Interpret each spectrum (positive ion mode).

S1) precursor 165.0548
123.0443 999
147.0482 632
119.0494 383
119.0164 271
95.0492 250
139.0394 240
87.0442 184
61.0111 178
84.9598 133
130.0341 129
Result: The ion is C9H9O3+. Elutes at 0.4 min.
Fragment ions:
  95.0492 C6H7O+
  119.0494 C8H7O+
  123.0443 C7H7O2+
  139.0394 C7H7O3+

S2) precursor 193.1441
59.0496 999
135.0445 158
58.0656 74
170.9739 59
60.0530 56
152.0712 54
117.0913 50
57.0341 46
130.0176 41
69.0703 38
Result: Ion C9H21O4+, likely [M+H]+ of C9H20O4; structure open. Elutes at 2.1 min.
Fragment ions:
  57.0341 C3H5O+
  59.0496 C3H7O+
  117.0913 C6H13O2+
Chance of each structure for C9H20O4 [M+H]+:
  2-[2-(2-hydroxypropoxy)propoxy]propan-1-ol, CC(O)COC(C)COC(C)CO, p=34%
  3-[3-(3-hydroxypropoxy)propoxy]propan-1-ol, OCCCOCCCOCCCO, p=28%
  1-[2-(2-hydroxypropoxy)propoxy]propan-2-ol, CC(O)COCC(C)OCC(C)O, p=5%
  not listed, p=33%

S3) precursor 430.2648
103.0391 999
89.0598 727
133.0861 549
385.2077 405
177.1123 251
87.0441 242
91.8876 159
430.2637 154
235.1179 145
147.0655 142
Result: Ion C18H40NO10+, likely [M+NH4]+ of C18H36O10; structure open. Elutes at 2.4 min.
Fragment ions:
  87.0441 C4H7O2+
  89.0598 C4H9O2+
  103.0391 C4H7O3+
  133.0861 C6H13O3+
  147.0655 C6H11O4+
  177.1123 C8H17O4+
  235.1179 C10H19O6+
  385.2077 C16H33O10+
  430.2637 C18H40NO10+ (precursor)
Chance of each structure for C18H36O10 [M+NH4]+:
  CCOC(=O)COCCOCCOCCOCCOCCOCCOCCO, p=35%
  COC(=O)CCOCCOCCOCCOCCOCCOCCOCCO, p=13%
  not listed, p=52%

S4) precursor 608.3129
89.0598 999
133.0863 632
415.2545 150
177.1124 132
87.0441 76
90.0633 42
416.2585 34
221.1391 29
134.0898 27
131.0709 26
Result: Ion C24H50NO16+, likely [M+NH4]+ of C24H46O16; structure open. Likely class: Organooxygen compounds. Elutes at 2.4 min.
Fragment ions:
  87.0441 C4H7O2+
  89.0598 C4H9O2+
  133.0863 C6H13O3+
  177.1124 C8H17O4+
  415.2545 C18H39O10+
Chance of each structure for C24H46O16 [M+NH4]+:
  O=C(O)C1OC(OCCOCCOCCOCCOCCOCCOCCOCCOCCO)C(O)C(O)C1O (in silico), p=12%
  not listed, p=88%

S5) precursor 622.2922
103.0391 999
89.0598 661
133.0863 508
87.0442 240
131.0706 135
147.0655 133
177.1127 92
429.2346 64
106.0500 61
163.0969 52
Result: Ion C24H48NO17+, likely [M+NH4]+ of C24H44O17; structure open. Likely class: Organooxygen compounds. Elutes at 2.4 min.
Fragment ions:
  87.0442 C4H7O2+
  89.0598 C4H9O2+
  103.0391 C4H7O3+
  131.0706 C6H11O3+
  133.0863 C6H13O3+
  147.0655 C6H11O4+
  163.0969 C7H15O4+
  177.1127 C8H17O4+
  429.2346 C18H37O11+
Chance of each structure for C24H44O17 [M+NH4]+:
  O=C(COCCOCCOCCOCCOCCOCCOCCOCCO)OC1OC(C(=O)O)C(O)C(O)C1O (in silico), p=14%
  not listed, p=86%

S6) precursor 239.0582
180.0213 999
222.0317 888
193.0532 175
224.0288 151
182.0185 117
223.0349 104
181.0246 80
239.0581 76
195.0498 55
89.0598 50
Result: Ion C11H12ClN2O2+, likely [M+H]+ of C11H11ClN2O2; structure open. Elutes at 2.4 min.
Fragment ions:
  180.0213 C9H7ClNO+
  193.0532 C10H10ClN2+
  222.0317 C11H9ClNO2+
  239.0581 C11H12ClN2O2+ (precursor)
Chance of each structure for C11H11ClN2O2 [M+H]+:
  NC(Cc1c[nH]c2cc(Cl)ccc12)C(=O)O, p=27%
  NC(Cc1c[nH]c2c(Cl)cccc12)C(=O)O, p=10%
  2-amino-3-(4-chloro-1H-indol-3-yl)propanoic acid, NC(Cc1c[nH]c2cccc(Cl)c12)C(=O)O, p=6%
  5-chloro-dl-tryptophan, NC(Cc1c[nH]c2ccc(Cl)cc12)C(=O)O, p=5%
  not listed, p=52%

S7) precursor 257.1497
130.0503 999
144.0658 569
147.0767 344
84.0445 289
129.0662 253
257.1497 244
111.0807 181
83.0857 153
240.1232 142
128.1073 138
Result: C12H20N2O4, [M+H]+, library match (level 2). SMILES C(C=CC(=O)NC(CCC(N)=O)C(=O)O)CCC. Elutes at 2.6 min.
Fragment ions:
  83.0857 C6H11+
  84.0445 C4H6NO+
  111.0807 C7H11O+
  128.1073 C7H14NO+
  129.0662 C5H9N2O2+
  130.0503 C5H8NO3+
  147.0767 C5H11N2O3+
  240.1232 C12H18NO4+
  257.1497 C12H21N2O4+ (precursor)

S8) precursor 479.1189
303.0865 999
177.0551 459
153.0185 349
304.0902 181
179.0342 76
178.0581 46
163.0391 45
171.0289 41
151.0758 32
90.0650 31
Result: The ion is C22H23O12+. Elutes at 3.2 min.
Fragment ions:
  153.0185 C7H5O4+
  163.0391 C9H7O3+
  171.0289 C7H7O5+
  177.0551 C10H9O3+
  179.0342 C9H7O4+
  303.0865 C16H15O6+

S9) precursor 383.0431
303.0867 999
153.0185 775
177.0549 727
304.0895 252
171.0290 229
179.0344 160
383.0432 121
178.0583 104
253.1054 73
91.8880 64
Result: Ion C16H15O9S+, likely [M+H]+ of C16H14O9S; structure open. Elutes at 4.2 min.
Fragment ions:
  153.0185 C7H5O4+
  171.0290 C7H7O5+
  177.0549 C10H9O3+
  179.0344 C9H7O4+
  303.0867 C16H15O6+
  383.0432 C16H15O9S+ (precursor)
Chance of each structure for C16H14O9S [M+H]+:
  hesperetin 3'-O-sulfate, COc1ccc(C2CC(=O)c3c(O)cc(O)cc3O2)cc1OS(=O)(=O)O, p=4%
  Hesperetin 5-sulfate, COc1ccc(C2CC(=O)c3c(cc(O)cc3OS(=O)(=O)O)O2)cc1O, p=3%
  COc1ccc(C=CC(=O)c2c(O)cc(O)cc2O)cc1OS(=O)(=O)O, p=3%
  not listed, p=90%

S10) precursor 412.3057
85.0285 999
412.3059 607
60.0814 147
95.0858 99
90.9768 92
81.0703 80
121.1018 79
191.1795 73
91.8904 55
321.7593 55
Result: Level 3: CAR 16:2;O | C23H41NO5 | [M+H]+. Only the carbons, unsaturation and extra oxygens of the chain are known. Elutes at 4.5 min.
Fragment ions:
  60.0814 C3H10N+
  81.0703 C6H9+
  85.0285 C4H5O2+
  95.0858 C7H11+
  121.1018 C9H13+
  191.1795 C14H23+
  412.3059 C23H42NO5+ (precursor)

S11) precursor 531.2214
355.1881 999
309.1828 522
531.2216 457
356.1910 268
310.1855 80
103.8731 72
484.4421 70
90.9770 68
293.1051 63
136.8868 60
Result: No confident match or formula. Elutes at 4.6 min.

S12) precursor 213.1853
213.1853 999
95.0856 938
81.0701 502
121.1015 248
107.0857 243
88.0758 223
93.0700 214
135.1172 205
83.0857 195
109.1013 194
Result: Ion C13H25O2+, likely [M+H]+ of C13H24O2; structure open. Elutes at 4.7 min.
Fragment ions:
  81.0701 C6H9+
  83.0857 C6H11+
  93.0700 C7H9+
  95.0856 C7H11+
  107.0857 C8H11+
  109.1013 C8H13+
  135.1172 C10H15+
  213.1853 C13H25O2+ (precursor)

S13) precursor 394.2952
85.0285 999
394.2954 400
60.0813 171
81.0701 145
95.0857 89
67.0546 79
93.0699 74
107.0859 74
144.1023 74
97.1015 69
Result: The ion is C23H40NO4+. Likely class: Fatty Acyls. Elutes at 4.8 min.
Fragment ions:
  60.0813 C3H10N+
  67.0546 C5H7+
  81.0701 C6H9+
  85.0285 C4H5O2+
  93.0699 C7H9+
  95.0857 C7H11+
  97.1015 C7H13+
  107.0859 C8H11+
  144.1023 C7H14NO2+
  394.2954 C23H40NO4+ (precursor)

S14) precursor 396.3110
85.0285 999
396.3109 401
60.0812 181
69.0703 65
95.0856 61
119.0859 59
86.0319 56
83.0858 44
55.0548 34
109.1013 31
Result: The ion is C23H42NO4+. Elutes at 4.9 min.
Fragment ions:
  60.0812 C3H10N+
  69.0703 C5H9+
  83.0858 C6H11+
  85.0285 C4H5O2+
  95.0856 C7H11+
  119.0859 C9H11+
  396.3109 C23H42NO4+ (precursor)

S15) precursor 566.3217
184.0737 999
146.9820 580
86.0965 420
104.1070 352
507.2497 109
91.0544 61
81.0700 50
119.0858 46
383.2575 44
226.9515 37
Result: The ion is C28H50NNaO7P+. Elutes at 5.0 min.
Fragment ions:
  81.0700 C6H9+
  86.0965 C5H12N+
  91.0544 C7H7+
  104.1070 C5H14NO+
  119.0858 C9H11+
  146.9820 C2H5NaO4P+
  507.2497 C25H41NaO7P+

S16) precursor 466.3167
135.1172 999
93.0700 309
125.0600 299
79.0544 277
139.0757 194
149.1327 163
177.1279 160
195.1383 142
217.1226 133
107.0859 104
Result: The ion is C26H44NO6+. Elutes at 5.2 min.
Fragment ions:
  79.0544 C6H7+
  93.0700 C7H9+
  107.0859 C8H11+
  125.0600 C7H9O2+
  135.1172 C10H15+
  139.0757 C8H11O2+
  149.1327 C11H17+
  177.1279 C12H17O+
  195.1383 C12H19O2+
  217.1226 C14H17O2+

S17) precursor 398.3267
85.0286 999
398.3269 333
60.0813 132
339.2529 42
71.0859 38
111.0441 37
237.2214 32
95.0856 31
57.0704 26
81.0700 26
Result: CAR 16:1, C23H43NO4, [M+H]+; acylcarnitine by its class-specific fragments. The chain is known only by its carbons and double bonds. Elutes at 5.3 min.
Fragment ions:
  60.0813 C3H10N+
  85.0286 C4H5O2+
  339.2529 C20H35O4+
  398.3269 C23H44NO4+ (precursor)

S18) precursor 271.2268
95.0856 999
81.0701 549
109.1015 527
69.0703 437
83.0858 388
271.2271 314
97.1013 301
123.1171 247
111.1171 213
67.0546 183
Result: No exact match. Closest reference: 8-hydroxy-8-(3-octyloxiran-2-yl)octanoic acid, CCCCCCCCC1OC1C(O)CCCCCCC(=O)O ([M+H]+ 315.2530), shifted by -44.0262 (-C2H4O). Ion C16H31O3+, neutral C16H30O3. The link is tentative. Elutes at 5.3 min.
Fragment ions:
  67.0546 C5H7+
  69.0703 C5H9+
  81.0701 C6H9+
  83.0858 C6H11+
  95.0856 C7H11+
  97.1013 C7H13+
  109.1015 C8H13+
  111.1171 C8H15+
  123.1171 C9H15+
  271.2271 C16H31O3+ (precursor)

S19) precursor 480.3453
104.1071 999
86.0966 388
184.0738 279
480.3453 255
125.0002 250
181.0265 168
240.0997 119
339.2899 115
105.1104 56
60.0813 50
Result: Ion C24H51NO6P+, likely [M+H]+ of C24H50NO6P; structure open. Elutes at 5.4 min.
Fragment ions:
  60.0813 C3H10N+
  86.0966 C5H12N+
  104.1071 C5H14NO+
  125.0002 C2H6O4P+
  181.0265 C5H10O5P+
  184.0738 C5H15NO4P+
  240.0997 C8H19NO5P+
  339.2899 C21H39O3+
  480.3453 C24H51NO6P+ (precursor)

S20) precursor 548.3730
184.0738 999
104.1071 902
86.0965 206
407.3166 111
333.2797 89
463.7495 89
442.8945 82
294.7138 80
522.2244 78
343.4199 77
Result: Fragments are those of a lysophosphatidylcholine. Mass fits LPC 20:2, C28H54NO7P, as [M+H]+. The chain is known only by its carbons and double bonds. Elutes at 5.5 min.
Fragment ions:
  86.0965 C5H12N+
  104.1071 C5H14NO+
  184.0738 C5H15NO4P+
  333.2797 C22H37O2+
  407.3166 C25H43O4+

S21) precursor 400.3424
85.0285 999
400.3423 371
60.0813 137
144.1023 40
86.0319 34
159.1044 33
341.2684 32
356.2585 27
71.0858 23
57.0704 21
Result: The ion is C23H46NO4+. Likely class: Fatty Acyls. Elutes at 5.6 min.
Fragment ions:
  60.0813 C3H10N+
  85.0285 C4H5O2+
  400.3423 C23H46NO4+ (precursor)

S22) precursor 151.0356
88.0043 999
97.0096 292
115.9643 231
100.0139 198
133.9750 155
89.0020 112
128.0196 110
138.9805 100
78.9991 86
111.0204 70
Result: No confident match or formula. Elutes at 6.1 min.

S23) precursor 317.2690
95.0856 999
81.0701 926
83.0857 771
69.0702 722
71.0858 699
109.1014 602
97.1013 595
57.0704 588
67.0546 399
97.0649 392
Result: The ion is C18H37O4+. Elutes at 6.9 min.
Fragment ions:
  57.0704 C4H9+
  67.0546 C5H7+
  69.0702 C5H9+
  71.0858 C5H11+
  81.0701 C6H9+
  83.0857 C6H11+
  95.0856 C7H11+
  97.0649 C6H9O+
  97.1013 C7H13+
  109.1014 C8H13+

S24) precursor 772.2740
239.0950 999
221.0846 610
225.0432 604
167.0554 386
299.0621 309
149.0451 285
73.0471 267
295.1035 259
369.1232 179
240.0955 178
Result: Not annotated. Elutes at 7.8 min.

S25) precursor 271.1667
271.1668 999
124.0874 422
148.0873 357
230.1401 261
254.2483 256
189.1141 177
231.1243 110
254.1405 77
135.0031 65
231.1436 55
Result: The ion is C14H19N6+. This ion alone may not settle the call. Elutes at 8.3 min.
Fragment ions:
  124.0874 C6H10N3+
  148.0873 C8H10N3+
  189.1141 C10H13N4+
  230.1401 C12H16N5+
  254.1405 C14H16N5+
  271.1668 C14H19N6+ (precursor)

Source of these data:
Species: Homo sapiens
Mass spectrometer: Q Exactive
Study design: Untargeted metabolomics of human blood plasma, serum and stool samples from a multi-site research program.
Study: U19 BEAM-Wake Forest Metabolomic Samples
Keywords: Serum, Plasma, Fecal
Repository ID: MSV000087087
